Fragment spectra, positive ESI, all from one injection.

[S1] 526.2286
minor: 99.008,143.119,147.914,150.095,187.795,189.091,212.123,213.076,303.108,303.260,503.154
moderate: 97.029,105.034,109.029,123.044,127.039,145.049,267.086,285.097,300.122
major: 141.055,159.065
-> C25H36NO11+; most likely C25H32O11 as [M+NH4]+. No structure assigned. Retention 6.7 min.
Annotated peaks: 303.108: C13H19O8+ | 300.122: C17H18NO4+ | 285.097: C13H17O7+ | 267.086: C13H15O6+ | 213.076: C10H13O5+ | 159.065: C7H11O4+ | 145.049: C6H9O4+ | 141.055: C7H9O3+ | 127.039: C6H7O3+ | 123.044: C7H7O2+ | 109.029: C6H5O2+ | 105.034: C7H5O+ | 99.008: C4H3O3+ | 97.029: C5H5O2+

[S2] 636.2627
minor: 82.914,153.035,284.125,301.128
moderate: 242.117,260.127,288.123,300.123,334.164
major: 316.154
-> Not annotated. Retention 6.8 min.

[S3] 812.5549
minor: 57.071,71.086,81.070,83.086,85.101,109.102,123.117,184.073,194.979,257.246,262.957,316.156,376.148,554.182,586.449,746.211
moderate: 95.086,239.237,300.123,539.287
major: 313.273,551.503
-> Lipid: SQDG 16:0_16:0 (C41H78O12S, [M+NH4]+). Branching and the place of the chain on the backbone are not determined. Retention 7.1 min.
Annotated peaks: 551.503: C35H67O4+ | 539.287: C25H47O10S+ | 313.273: C19H37O3+ | 300.123: C17H18NO4+ | 239.237: C16H31O+ | 109.102: C8H13+ | 95.086: C7H11+

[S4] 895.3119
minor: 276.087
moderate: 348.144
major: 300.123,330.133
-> No confident match or formula. Retention 7.6 min.

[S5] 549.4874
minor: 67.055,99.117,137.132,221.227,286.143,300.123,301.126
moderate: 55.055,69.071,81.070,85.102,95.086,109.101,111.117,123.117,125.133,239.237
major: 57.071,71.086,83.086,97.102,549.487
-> Ion formula C35H65O4+; adduct and structure open. Retention 7.6 min.
Annotated peaks: 549.487: precursor | 239.237: C16H31O+ | 221.227: C16H29+ | 137.132: C10H17+ | 125.133: C9H17+ | 123.117: C9H15+ | 111.117: C8H15+ | 109.101: C8H13+ | 99.117: C7H15+ | 97.102: C7H13+ | 95.086: C7H11+ | 85.102: C6H13+ | 83.086: C6H11+ | 81.070: C6H9+ | 71.086: C5H11+ | 69.071: C5H9+ | 67.055: C5H7+ | 57.071: C4H9+ | 55.055: C4H7+

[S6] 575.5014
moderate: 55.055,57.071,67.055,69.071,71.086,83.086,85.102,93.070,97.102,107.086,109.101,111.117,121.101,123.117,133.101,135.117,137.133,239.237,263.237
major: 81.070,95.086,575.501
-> C37H67O4+; most likely C37H68O5 as [M+H-H2O]+. No structure assigned. Retention 7.8 min.
Annotated peaks: 575.501: precursor | 263.237: C18H31O+ | 239.237: C16H31O+ | 137.133: C10H17+ | 135.117: C10H15+ | 133.101: C10H13+ | 123.117: C9H15+ | 121.101: C9H13+ | 111.117: C8H15+ | 109.101: C8H13+ | 107.086: C8H11+ | 97.102: C7H13+ | 95.086: C7H11+ | 93.070: C7H9+ | 85.102: C6H13+ | 83.086: C6H11+ | 81.070: C6H9+ | 71.086: C5H11+ | 69.071: C5H9+ | 67.055: C5H7+ | 57.071: C4H9+ | 55.055: C4H7+

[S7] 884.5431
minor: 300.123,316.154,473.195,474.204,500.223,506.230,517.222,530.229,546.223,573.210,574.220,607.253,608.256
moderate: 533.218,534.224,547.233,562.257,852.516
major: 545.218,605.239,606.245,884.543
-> Not annotated. Retention 8.0 min.

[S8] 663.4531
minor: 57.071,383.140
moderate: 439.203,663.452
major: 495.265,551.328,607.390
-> Putatively Tris(2,4-di-tert-butylphenyl)phosphate (C42H63O4P, [M+H]+): CC(C)(C)c1ccc(OP(=O)(Oc2ccc(C(C)(C)C)cc2C(C)(C)C)Oc2ccc(C(C)(C)C)cc2C(C)(C)C)c(C(C)(C)C)c1. Class: Organic phosphoric acids and derivatives. Retention 8.0 min.
Annotated peaks: 663.452: precursor | 607.390: C38H56O4P+ | 551.328: C34H48O4P+ | 495.265: C30H40O4P+ | 439.203: C26H32O4P+ | 383.140: C22H24O4P+

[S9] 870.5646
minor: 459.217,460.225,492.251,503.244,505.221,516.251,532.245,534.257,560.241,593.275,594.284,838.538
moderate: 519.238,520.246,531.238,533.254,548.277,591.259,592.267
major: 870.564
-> Unassigned. Retention 8.0 min.

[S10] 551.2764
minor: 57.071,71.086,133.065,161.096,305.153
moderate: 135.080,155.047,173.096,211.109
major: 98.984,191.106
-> C29H44O8P+; most likely C29H43O8P as [M+H]+. No structure assigned. Retention 8.1 min.
Ranked candidates for C29H43O8P [M+H]+: 20% CCCCOP(=O)(OCCCC)OCC(O)COc1ccc(C(C)(C)c2ccc(OCC3CO3)cc2)cc1 (in silico) | 80% not listed
Annotated peaks: 211.109: C8H20O4P+ | 191.106: C12H15O2+ | 173.096: C12H13O+ | 155.047: C4H12O4P+ | 135.080: C9H11O+ | 98.984: H4O4P+

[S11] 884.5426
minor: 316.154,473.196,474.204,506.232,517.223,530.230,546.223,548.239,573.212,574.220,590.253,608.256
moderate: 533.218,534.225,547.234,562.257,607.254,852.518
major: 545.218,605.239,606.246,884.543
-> No annotation. Retention 8.1 min.

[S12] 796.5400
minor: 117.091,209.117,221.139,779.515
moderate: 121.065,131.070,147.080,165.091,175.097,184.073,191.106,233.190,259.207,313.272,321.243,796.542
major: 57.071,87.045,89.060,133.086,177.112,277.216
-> C40H78NO14+; most likely C40H74O14 as [M+NH4]+. No structure assigned. Likely class: Benzene and substituted derivatives. Retention 8.1 min.
Ranked candidates for C40H74O14 [M+NH4]+: 48% Triton X-100.13, CC(C)(C)CC(C)(C)c1ccc(OCCOCCOCCOCCOCCOCCOCCOCCOCCOCCOCCOCCOCCO)cc1 | 15% CCCCCCCCc1ccc(OCCOCCOCCOCCOCCOCCOCCOCCOCCOCCOCCOCCOCCO)cc1 | 37% not listed
Annotated peaks: 796.542: precursor | 779.515: C40H75O14+ | 321.243: C20H33O3+ | 313.272: C19H37O3+ | 277.216: C18H29O2+ | 259.207: C18H27O+ | 233.190: C16H25O+ | 221.139: C10H21O5+ | 209.117: C12H17O3+ | 191.106: C12H15O2+ | 184.073: C9H12O4+• | 177.112: C8H17O4+ | 175.097: C8H15O4+ | 165.091: C10H13O2+ | 147.080: C10H11O+ | 133.086: C6H13O3+ | 131.070: C6H11O3+ | 121.065: C8H9O+ | 89.060: C4H9O2+ | 87.045: C4H7O2+ | 57.071: C4H9+

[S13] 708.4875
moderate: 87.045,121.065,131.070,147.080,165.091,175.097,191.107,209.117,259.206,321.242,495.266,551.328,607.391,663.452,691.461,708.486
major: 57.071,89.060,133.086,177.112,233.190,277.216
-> Ion formula C36H70NO12+; adduct and structure open. Retention 8.1 min.
Annotated peaks: 708.486: precursor | 691.461: C36H67O12+ | 321.242: C20H33O3+ | 277.216: C18H29O2+ | 259.206: C18H27O+ | 233.190: C16H25O+ | 209.117: C12H17O3+ | 191.107: C12H15O2+ | 177.112: C8H17O4+ | 175.097: C8H15O4+ | 165.091: C10H13O2+ | 147.080: C10H11O+ | 133.086: C6H13O3+ | 131.070: C6H11O3+ | 121.065: C8H9O+ | 89.060: C4H9O2+ | 87.045: C4H7O2+ | 57.071: C4H9+

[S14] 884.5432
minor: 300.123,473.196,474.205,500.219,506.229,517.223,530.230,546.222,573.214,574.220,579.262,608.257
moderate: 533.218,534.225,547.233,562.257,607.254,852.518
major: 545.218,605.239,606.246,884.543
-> No annotation. Retention 8.1 min.

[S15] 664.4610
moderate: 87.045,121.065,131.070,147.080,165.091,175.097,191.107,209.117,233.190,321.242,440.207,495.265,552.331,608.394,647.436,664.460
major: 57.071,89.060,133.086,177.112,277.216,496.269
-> C34H66NO11+; most likely C34H62O11 as [M+NH4]+. No structure assigned. Retention 8.1 min.
Ranked candidates for C34H62O11 [M+NH4]+: 48% Oxtoxynol-10, CC(C)(C)CC(C)(C)c1ccc(OCCOCCOCCOCCOCCOCCOCCOCCOCCOCCO)cc1 | 10% CCCCCCCCc1ccc(OCCOCCOCCOCCOCCOCCOCCOCCOCCOCCO)cc1 | 42% not listed
Annotated peaks: 664.460: precursor | 647.436: C34H63O11+ | 321.242: C20H33O3+ | 277.216: C18H29O2+ | 233.190: C16H25O+ | 209.117: C12H17O3+ | 191.107: C12H15O2+ | 177.112: C8H17O4+ | 175.097: C8H15O4+ | 165.091: C10H13O2+ | 147.080: C10H11O+ | 133.086: C6H13O3+ | 131.070: C6H11O3+ | 121.065: C8H9O+ | 89.060: C4H9O2+ | 87.045: C4H7O2+ | 57.071: C4H9+

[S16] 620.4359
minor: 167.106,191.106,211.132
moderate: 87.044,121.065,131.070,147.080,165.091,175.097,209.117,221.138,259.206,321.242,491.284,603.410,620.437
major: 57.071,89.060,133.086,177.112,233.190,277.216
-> Level 3: related to the [M+NH4]+ ion of Nonoxynol-9, CCCCCCCCCc1ccc(OCCOCCOCCOCCOCCOCCOCCOCCOCCO)cc1, with -CH2 (-14.0157 Da). 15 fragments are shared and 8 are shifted. That gives C32H58O10 ([M+NH4]+). Suggests one CH2 fewer (demethylated form or lower homolog). Treat the relationship as a lead only. Retention 8.2 min.
Annotated peaks: 620.437: precursor | 603.410: C32H59O10+ | 491.284: C24H43O10+ | 321.242: C20H33O3+ | 277.216: C18H29O2+ | 259.206: C18H27O+ | 233.190: C16H25O+ | 221.138: C10H21O5+ | 211.132: C12H19O3+ | 209.117: C12H17O3+ | 191.106: C12H15O2+ | 177.112: C8H17O4+ | 175.097: C8H15O4+ | 165.091: C10H13O2+ | 147.080: C10H11O+ | 133.086: C6H13O3+ | 131.070: C6H11O3+ | 121.065: C8H9O+ | 89.060: C4H9O2+ | 87.044: C4H7O2+ | 57.071: C4H9+

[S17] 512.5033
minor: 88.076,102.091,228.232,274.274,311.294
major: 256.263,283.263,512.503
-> Ion formula C32H66NO3+; adduct and structure open. Retention 8.2 min.
Annotated peaks: 512.503: precursor | 311.294: C20H39O2+ | 283.263: C18H35O2+ | 256.263: C16H34NO+ | 228.232: C14H30NO+

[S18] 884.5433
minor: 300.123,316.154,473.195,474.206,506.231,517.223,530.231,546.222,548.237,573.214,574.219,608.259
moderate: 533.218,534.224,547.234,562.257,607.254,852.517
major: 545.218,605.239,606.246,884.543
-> Not annotated. Retention 8.3 min.

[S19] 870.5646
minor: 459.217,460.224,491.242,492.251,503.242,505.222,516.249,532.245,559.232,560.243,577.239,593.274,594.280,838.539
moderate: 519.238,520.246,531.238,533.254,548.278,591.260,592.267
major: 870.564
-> No annotation. Retention 8.4 min.

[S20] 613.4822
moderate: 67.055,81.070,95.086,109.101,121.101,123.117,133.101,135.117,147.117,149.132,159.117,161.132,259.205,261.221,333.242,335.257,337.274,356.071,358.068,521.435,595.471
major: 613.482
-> Ion formula C39H65O5+; adduct and structure open. Likely class: Glycerolipids. Retention 8.4 min.
Annotated peaks: 613.482: precursor | 595.471: C39H63O4+ | 521.435: C36H57O2+ | 337.274: C21H37O3+ | 335.257: C21H35O3+ | 333.242: C21H33O3+ | 261.221: C18H29O+ | 259.205: C18H27O+ | 161.132: C12H17+ | 159.117: C12H15+ | 149.132: C11H17+ | 147.117: C11H15+ | 135.117: C10H15+ | 133.101: C10H13+ | 123.117: C9H15+ | 121.101: C9H13+ | 109.101: C8H13+ | 95.086: C7H11+ | 81.070: C6H9+ | 67.055: C5H7+

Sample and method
Species: Ptelea trifoliata
Mass spectrometer: Orbitrap Fusion
Material: flower
Setting: botanical garden, adult live plants
Title: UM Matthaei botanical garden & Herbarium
